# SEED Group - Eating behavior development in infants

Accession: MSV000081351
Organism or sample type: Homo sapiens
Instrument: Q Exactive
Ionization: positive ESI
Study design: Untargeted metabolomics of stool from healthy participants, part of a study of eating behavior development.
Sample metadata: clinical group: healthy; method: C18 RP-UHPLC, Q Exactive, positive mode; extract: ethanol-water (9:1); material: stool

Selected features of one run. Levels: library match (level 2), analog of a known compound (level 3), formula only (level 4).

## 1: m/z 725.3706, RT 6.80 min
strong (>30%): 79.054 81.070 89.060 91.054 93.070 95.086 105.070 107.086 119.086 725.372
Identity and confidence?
C37H57O14+ fits the precursor and fragments; [M+H]+ of C37H56O14. Structure not assigned.
Peak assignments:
79.054: C6H7+
81.070: C6H9+
89.060: C4H9O2+
91.054: C7H7+
93.070: C7H9+
95.086: C7H11+
105.070: C8H9+
107.086: C8H11+
119.086: C9H11+
725.372: C37H57O14+ (precursor)

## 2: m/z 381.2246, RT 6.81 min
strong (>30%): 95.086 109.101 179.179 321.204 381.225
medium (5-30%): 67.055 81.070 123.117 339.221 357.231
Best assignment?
C19H34NaO6+; most likely C19H34O6 as [M+Na]+. No structure assigned.
Peak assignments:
67.055: C5H7+
81.070: C6H9+
95.086: C7H11+
109.101: C8H13+
123.117: C9H15+
179.179: C13H23+
321.204: C17H30NaO4+ (C2H4O2 lost)
381.225: C19H34NaO6+ (precursor)
Chance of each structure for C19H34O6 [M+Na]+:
CCCCCCCCCCC(OC(C)=O)C(COC(C)=O)OC(C)=O (in silico), p=0.10
(8,10-diacetyloxy-5,7,9-trimethyldecyl) acetate, CC(=O)OCCCCC(C)CC(C)C(OC(C)=O)C(C)COC(C)=O, p=0.07
2,2-bis(acetyloxymethyl)undecyl acetate, CCCCCCCCCC(COC(C)=O)(COC(C)=O)COC(C)=O, p=0.03
not listed, p=0.80

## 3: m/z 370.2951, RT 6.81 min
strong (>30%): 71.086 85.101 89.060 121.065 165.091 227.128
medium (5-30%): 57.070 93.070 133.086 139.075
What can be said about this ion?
C21H40NO4+; most likely C21H36O4 as [M+NH4]+. No structure assigned. Likely class: Phenol ethers.
Peak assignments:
57.070: C4H9+
71.086: C5H11+
85.101: C6H13+
93.070: C7H9+
121.065: C8H9O+
139.075: C8H11O2+
165.091: C10H13O2+
227.128: C12H19O4+ (C9H21N lost)
Chance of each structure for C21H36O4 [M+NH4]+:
CCCCCCC(C)(C)c1ccc(OCCOCCOCCO)cc1, p=0.29
not listed, p=0.71

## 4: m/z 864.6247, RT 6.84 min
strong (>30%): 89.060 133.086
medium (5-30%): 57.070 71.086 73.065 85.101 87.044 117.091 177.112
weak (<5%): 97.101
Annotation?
C42H90NO16+; most likely C42H86O16 as [M+NH4]+. No structure assigned.
Peak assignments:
57.070: C4H9+
71.086: C5H11+
73.065: C4H9O+
85.101: C6H13+
87.044: C4H7O2+
89.060: C4H9O2+
117.091: C6H13O2+
177.112: C8H17O4+
Chance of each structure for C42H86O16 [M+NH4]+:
CCCCCCCCCCCCOCCOCCOCCOCCOCCOCCOCCOCCOCCOCCOCCOCCOCCOCCOCCO, p=0.30
not listed, p=0.70

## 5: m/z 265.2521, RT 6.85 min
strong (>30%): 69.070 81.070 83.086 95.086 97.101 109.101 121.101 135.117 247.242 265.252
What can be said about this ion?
Ion formula C18H33O+; adduct and structure open. Likely class: Fatty Acyls.
Peak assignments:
69.070: C5H9+ (C13H24O lost)
81.070: C6H9+ (C12H24O lost)
83.086: C6H11+ (C12H22O lost)
95.086: C7H11+ (C11H22O lost)
97.101: C7H13+ (C11H20O lost)
109.101: C8H13+ (C10H20O lost)
121.101: C9H13+ (C9H20O lost)
135.117: C10H15+ (C8H18O lost)
247.242: C18H31+ (H2O lost)
265.252: C18H33O+ (precursor)

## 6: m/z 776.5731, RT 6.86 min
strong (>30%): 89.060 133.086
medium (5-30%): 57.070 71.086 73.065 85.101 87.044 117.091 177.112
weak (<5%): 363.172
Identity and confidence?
C38H82NO14+; most likely C38H78O14 as [M+NH4]+. No structure assigned. Likely class: Organooxygen compounds.
Peak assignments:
57.070: C4H9+
71.086: C5H11+
73.065: C4H9O+
85.101: C6H13+
87.044: C4H7O2+
89.060: C4H9O2+
117.091: C6H13O2+
177.112: C8H17O4+
Chance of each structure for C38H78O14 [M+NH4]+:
CCCCCCCCCCCCOCCOCCOCCOCCOCCOCCOCCOCCOCCOCCOCCOCCOCCO, p=0.47
not listed, p=0.53

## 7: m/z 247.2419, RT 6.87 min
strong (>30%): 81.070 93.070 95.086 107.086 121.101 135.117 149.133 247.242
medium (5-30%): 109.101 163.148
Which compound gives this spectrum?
Ion formula C18H31+; adduct and structure open.
Peak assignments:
81.070: C6H9+ (C12H22 lost)
93.070: C7H9+ (C11H22 lost)
95.086: C7H11+ (C11H20 lost)
107.086: C8H11+ (C10H20 lost)
109.101: C8H13+ (C10H18 lost)
121.101: C9H13+ (C9H18 lost)
135.117: C10H15+ (C8H16 lost)
149.133: C11H17+ (C7H14 lost)
163.148: C12H19+ (C6H12 lost)
247.242: C18H31+ (precursor)

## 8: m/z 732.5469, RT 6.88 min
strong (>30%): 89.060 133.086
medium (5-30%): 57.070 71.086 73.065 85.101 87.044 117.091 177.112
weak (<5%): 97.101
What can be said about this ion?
C36H78NO13+; most likely C36H74O13 as [M+NH4]+. No structure assigned. Likely class: Organooxygen compounds.
Peak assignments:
57.070: C4H9+
71.086: C5H11+
73.065: C4H9O+
85.101: C6H13+
87.044: C4H7O2+
89.060: C4H9O2+
117.091: C6H13O2+
177.112: C8H17O4+
Chance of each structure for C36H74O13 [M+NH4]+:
CCCCCCCCCCCCOCCOCCOCCOCCOCCOCCOCCOCCOCCOCCOCCOCCO, p=0.46
not listed, p=0.54

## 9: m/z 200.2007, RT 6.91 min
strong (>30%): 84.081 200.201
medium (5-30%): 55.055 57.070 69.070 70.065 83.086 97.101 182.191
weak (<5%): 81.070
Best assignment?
C12H26NO+; most likely C12H25NO as [M+H]+. No structure assigned.
Peak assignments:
55.055: C4H7+ (C8H19NO lost)
57.070: C4H9+ (C8H17NO lost)
69.070: C5H9+ (C7H17NO lost)
70.065: C4H8N+ (C8H18O lost)
81.070: C6H9+ (C6H17NO lost)
83.086: C6H11+ (C6H15NO lost)
84.081: C5H10N+ (C7H16O lost)
97.101: C7H13+ (C5H13NO lost)
182.191: C12H24N+ (H2O lost)
200.201: C12H26NO+ (precursor)

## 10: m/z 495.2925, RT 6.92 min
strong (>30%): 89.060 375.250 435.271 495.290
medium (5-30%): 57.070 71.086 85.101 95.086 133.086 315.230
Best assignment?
C25H44NaO8+; most likely C25H44O8 as [M+Na]+. No structure assigned.
Peak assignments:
57.070: C4H9+
71.086: C5H11+
85.101: C6H13+
89.060: C4H9O2+
95.086: C7H11+
315.230: C19H32NaO2+ (C6H12O6 lost)
375.250: C21H36NaO4+ (C4H8O4 lost)
435.271: C23H40NaO6+ (C2H4O2 lost)
495.290: C25H44NaO8+ (precursor)

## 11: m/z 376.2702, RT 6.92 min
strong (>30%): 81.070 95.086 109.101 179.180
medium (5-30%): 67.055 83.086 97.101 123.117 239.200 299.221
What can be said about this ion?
C19H38NO6+; most likely C19H34O6 as [M+NH4]+. No structure assigned.
Peak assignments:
67.055: C5H7+
81.070: C6H9+
83.086: C6H11+
95.086: C7H11+
97.101: C7H13+
109.101: C8H13+
123.117: C9H15+
179.180: C13H23+ (C6H15NO6 lost)
239.200: C15H27O2+ (C4H11NO4 lost)
299.221: C17H31O4+ (C2H7NO2 lost)
Chance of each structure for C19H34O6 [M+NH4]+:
(8,10-diacetyloxy-5,7,9-trimethyldecyl) acetate, CC(=O)OCCCCC(C)CC(C)C(OC(C)=O)C(C)COC(C)=O, p=0.08
2,2-bis(acetyloxymethyl)undecyl acetate, CCCCCCCCCC(COC(C)=O)(COC(C)=O)COC(C)=O, p=0.06
CCCCCCCCCCC(OC(C)=O)C(COC(C)=O)OC(C)=O (in silico), p=0.03
not listed, p=0.83

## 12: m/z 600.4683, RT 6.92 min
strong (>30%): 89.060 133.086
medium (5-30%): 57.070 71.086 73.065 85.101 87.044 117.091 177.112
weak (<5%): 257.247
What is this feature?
C30H62O10, seen as [M+NH4]+. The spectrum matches Polidocanol, CCCCCCCCCCCCOCCOCCOCCOCCOCCOCCOCCOCCOCCO (MSI level 2). Branching and double-bond position are not determined by this spectrum.
Peak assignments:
57.070: C4H9+
71.086: C5H11+
73.065: C4H9O+
85.101: C6H13+
87.044: C4H7O2+
89.060: C4H9O2+
117.091: C6H13O2+
177.112: C8H17O4+
257.247: C16H33O2+

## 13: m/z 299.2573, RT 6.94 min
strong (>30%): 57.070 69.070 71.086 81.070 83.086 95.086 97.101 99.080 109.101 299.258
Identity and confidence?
Ion formula C18H35O3+; adduct and structure open.
Peak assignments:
57.070: C4H9+
69.070: C5H9+
71.086: C5H11+
81.070: C6H9+
83.086: C6H11+
95.086: C7H11+
97.101: C7H13+
99.080: C6H11O+
109.101: C8H13+ (C10H22O3 lost)
299.258: C18H35O3+ (precursor)

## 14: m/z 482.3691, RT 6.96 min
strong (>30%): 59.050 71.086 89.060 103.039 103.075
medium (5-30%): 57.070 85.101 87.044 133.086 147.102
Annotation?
C24H52NO8+; most likely C24H48O8 as [M+NH4]+. No structure assigned.
Peak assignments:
57.070: C4H9+
59.050: C3H7O+
71.086: C5H11+
85.101: C6H13+
87.044: C4H7O2+
89.060: C4H9O2+
103.039: C4H7O3+
103.075: C5H11O2+
147.102: C7H15O3+
Chance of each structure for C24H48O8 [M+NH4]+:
3,6,9,12,15,18-Hexaoxatriacontanoic acid, CCCCCCCCCCCCOCCOCCOCCOCCOCCOCC(=O)O, p=0.24
CCCCCCCCOCCOCCOCCOCCOCCOCC(=O)OC(C)(C)C, p=0.07
not listed, p=0.69

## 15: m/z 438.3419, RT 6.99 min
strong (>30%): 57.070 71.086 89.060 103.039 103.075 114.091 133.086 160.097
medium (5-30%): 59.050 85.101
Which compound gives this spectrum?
Ion formula C22H48NO7+; adduct and structure open.
Peak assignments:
57.070: C4H9+
59.050: C3H7O+
71.086: C5H11+
85.101: C6H13+
89.060: C4H9O2+
103.039: C4H7O3+
103.075: C5H11O2+
160.097: C7H14NO3+

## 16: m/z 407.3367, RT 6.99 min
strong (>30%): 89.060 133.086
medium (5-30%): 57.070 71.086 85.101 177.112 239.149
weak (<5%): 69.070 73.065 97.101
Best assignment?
C22H46O6, seen as [M+H]+. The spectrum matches Laureth-5, CCCCCCCCCCCCOCCOCCOCCOCCOCCO (MSI level 2). Chain isomers are possible.
Peak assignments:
57.070: C4H9+
69.070: C5H9+
71.086: C5H11+
73.065: C4H9O+
85.101: C6H13+
97.101: C7H13+
239.149: C10H23O6+ (C12H24 lost)

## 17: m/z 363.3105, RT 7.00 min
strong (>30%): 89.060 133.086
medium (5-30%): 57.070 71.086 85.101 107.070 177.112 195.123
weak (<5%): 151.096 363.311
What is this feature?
C20H42O5, seen as [M+H]+. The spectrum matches 3,6,9,12-Tetraoxatetracosan-1-ol, C(COCCOCCOCCCCCCCCCCCC)OCCO (MSI level 2). The spectrum does not place double bonds or branches.
Peak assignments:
57.070: C4H9+
71.086: C5H11+
85.101: C6H13+
107.070: C4H11O3+
151.096: C6H15O4+
195.123: C8H19O5+ (C12H24 lost)
363.311: C20H43O5+ (precursor)

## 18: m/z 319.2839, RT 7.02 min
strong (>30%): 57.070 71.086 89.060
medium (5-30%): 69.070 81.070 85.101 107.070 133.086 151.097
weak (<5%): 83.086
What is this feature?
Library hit: Triethylene Glycol Monododecyl Ether; C18H38O4; [M+H]+; CCCCCCCCCCCCOCCOCCOCCO. Chain isomers are possible.
Peak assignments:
57.070: C4H9+
71.086: C5H11+
85.101: C6H13+
107.070: C4H11O3+
151.097: C6H15O4+ (C12H24 lost)

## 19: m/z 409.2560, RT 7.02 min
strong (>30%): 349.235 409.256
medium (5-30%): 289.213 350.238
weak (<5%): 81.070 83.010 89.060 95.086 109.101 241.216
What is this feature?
C21H38NaO6+; most likely C21H38O6 as [M+Na]+. No structure assigned.
Peak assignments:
95.086: C7H11+
289.213: C17H30NaO2+ (C4H8O4 lost)
349.235: C19H34NaO4+ (C2H4O2 lost)
409.256: C21H38NaO6+ (precursor)

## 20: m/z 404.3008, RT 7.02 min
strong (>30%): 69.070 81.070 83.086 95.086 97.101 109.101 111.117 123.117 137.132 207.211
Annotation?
C21H42NO6+; most likely C21H38O6 as [M+NH4]+. No structure assigned.
Peak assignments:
69.070: C5H9+
81.070: C6H9+
83.086: C6H11+
95.086: C7H11+
97.101: C7H13+
109.101: C8H13+
111.117: C8H15+
123.117: C9H15+
137.132: C10H17+
207.211: C15H27+ (C6H15NO6 lost)

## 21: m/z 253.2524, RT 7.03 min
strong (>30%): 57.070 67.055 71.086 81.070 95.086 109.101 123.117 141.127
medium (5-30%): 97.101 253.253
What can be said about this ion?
Ion formula C17H33O+; adduct and structure open. Likely class: Fatty Acyls.
Peak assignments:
57.070: C4H9+ (C13H24O lost)
67.055: C5H7+ (C12H26O lost)
71.086: C5H11+ (C12H22O lost)
81.070: C6H9+ (C11H24O lost)
95.086: C7H11+ (C10H22O lost)
97.101: C7H13+ (C10H20O lost)
109.101: C8H13+ (C9H20O lost)
123.117: C9H15+ (C8H18O lost)
141.127: C9H17O+ (C8H16 lost)
253.253: C17H33O+ (precursor)

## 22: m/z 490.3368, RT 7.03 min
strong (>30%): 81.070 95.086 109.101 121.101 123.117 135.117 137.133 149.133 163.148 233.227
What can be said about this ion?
C25H48NO8+; most likely C25H44O8 as [M+NH4]+. No structure assigned. Likely class: Carboxylic acids and derivatives.
Peak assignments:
81.070: C6H9+
95.086: C7H11+
109.101: C8H13+
121.101: C9H13+
123.117: C9H15+
135.117: C10H15+
137.133: C10H17+
149.133: C11H17+
163.148: C12H19+
233.227: C17H29+

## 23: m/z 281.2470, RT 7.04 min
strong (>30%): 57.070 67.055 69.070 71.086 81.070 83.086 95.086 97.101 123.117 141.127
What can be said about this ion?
Ion formula C18H33O2+; adduct and structure open.
Peak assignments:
57.070: C4H9+
67.055: C5H7+
69.070: C5H9+
71.086: C5H11+
81.070: C6H9+
83.086: C6H11+ (C12H22O2 lost)
95.086: C7H11+ (C11H22O2 lost)
97.101: C7H13+ (C11H20O2 lost)
123.117: C9H15+ (C9H18O2 lost)
141.127: C9H17O+ (C9H16O lost)

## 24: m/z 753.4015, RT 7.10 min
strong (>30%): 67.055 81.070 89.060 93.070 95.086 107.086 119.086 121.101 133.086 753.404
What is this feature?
Formula C39H60O14 ([M+H]+), rings plus double bonds: 10. No structure assigned.
Peak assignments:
67.055: C5H7+
81.070: C6H9+
89.060: C4H9O2+
93.070: C7H9+
95.086: C7H11+
107.086: C8H11+
119.086: C9H11+
121.101: C9H13+
753.404: C39H61O14+ (precursor)

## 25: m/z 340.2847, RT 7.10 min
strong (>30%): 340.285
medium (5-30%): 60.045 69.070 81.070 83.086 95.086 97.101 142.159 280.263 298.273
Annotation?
C20H38NO3+; most likely C20H37NO3 as [M+H]+. No structure assigned. Likely class: Fatty Acyls.
Peak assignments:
60.045: C2H6NO+
69.070: C5H9+
81.070: C6H9+
83.086: C6H11+
95.086: C7H11+
97.101: C7H13+
142.159: C9H20N+ (C11H18O3 lost)
280.263: C18H34NO+ (C2H4O2 lost)
298.273: C18H36NO2+ (C2H2O lost)
340.285: C20H38NO3+ (precursor)

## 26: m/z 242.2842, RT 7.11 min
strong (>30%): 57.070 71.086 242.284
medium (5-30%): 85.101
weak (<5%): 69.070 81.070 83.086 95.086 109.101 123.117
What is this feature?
Ion formula C16H36N+; adduct and structure open. Likely class: Organonitrogen compounds.
Peak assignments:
57.070: C4H9+ (C12H27N lost)
69.070: C5H9+ (C11H27N lost)
71.086: C5H11+ (C11H25N lost)
85.101: C6H13+ (C10H23N lost)
242.284: C16H36N+ (precursor)

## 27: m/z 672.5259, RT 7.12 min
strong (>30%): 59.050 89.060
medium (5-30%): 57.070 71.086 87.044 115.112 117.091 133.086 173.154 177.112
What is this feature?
C34H74NO11+; most likely C34H70O11 as [M+NH4]+. No structure assigned.
Peak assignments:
57.070: C4H9+
59.050: C3H7O+
71.086: C5H11+
87.044: C4H7O2+
89.060: C4H9O2+
115.112: C7H15O+
117.091: C6H13O2+
173.154: C10H21O2+
177.112: C8H17O4+
Chance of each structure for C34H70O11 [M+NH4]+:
CCCCOC(C)COC(C)COC(C)COC(C)COC(C)COC(C)COC(C)COC(C)COC(C)COC(C)CO, p=0.20
CCCCOCC(C)OCC(C)OCC(C)OCC(C)OCC(C)OCC(C)OCC(C)OCC(C)OCC(C)OCC(C)O (in silico), p=0.18
not listed, p=0.62

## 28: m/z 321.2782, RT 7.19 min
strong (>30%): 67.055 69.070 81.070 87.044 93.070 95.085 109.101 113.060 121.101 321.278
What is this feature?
Ion formula C21H37O2+; adduct and structure open.
Peak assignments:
67.055: C5H7+
69.070: C5H9+
81.070: C6H9+
87.044: C4H7O2+
93.070: C7H9+
95.085: C7H11+
109.101: C8H13+
113.060: C6H9O2+
121.101: C9H13+
321.278: C21H37O2+ (precursor)

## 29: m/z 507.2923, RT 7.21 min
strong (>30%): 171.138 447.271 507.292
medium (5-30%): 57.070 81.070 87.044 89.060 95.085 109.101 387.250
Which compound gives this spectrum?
C26H44NaO8+; most likely C26H44O8 as [M+Na]+. No structure assigned.
Peak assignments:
57.070: C4H9+
81.070: C6H9+
87.044: C4H7O2+
89.060: C4H9O2+
95.085: C7H11+
109.101: C8H13+
171.138: C10H19O2+
387.250: C22H36NaO4+ (C4H8O4 lost)
447.271: C24H40NaO6+ (C2H4O2 lost)
507.292: C26H44NaO8+ (precursor)

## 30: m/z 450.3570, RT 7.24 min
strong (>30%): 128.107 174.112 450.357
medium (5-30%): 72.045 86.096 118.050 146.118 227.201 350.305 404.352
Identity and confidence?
Best ion formula, uncertain: C27H48NO4+.
Peak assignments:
72.045: C3H6NO+
86.096: C5H12N+
118.050: C4H8NO3+
128.107: C7H14NO+
146.118: C7H16NO2+
174.112: C8H16NO3+
227.201: C14H27O2+
350.305: C22H40NO2+ (C5H8O2 lost)
404.352: C26H46NO2+ (CH2O2 lost)
450.357: C27H48NO4+ (precursor)
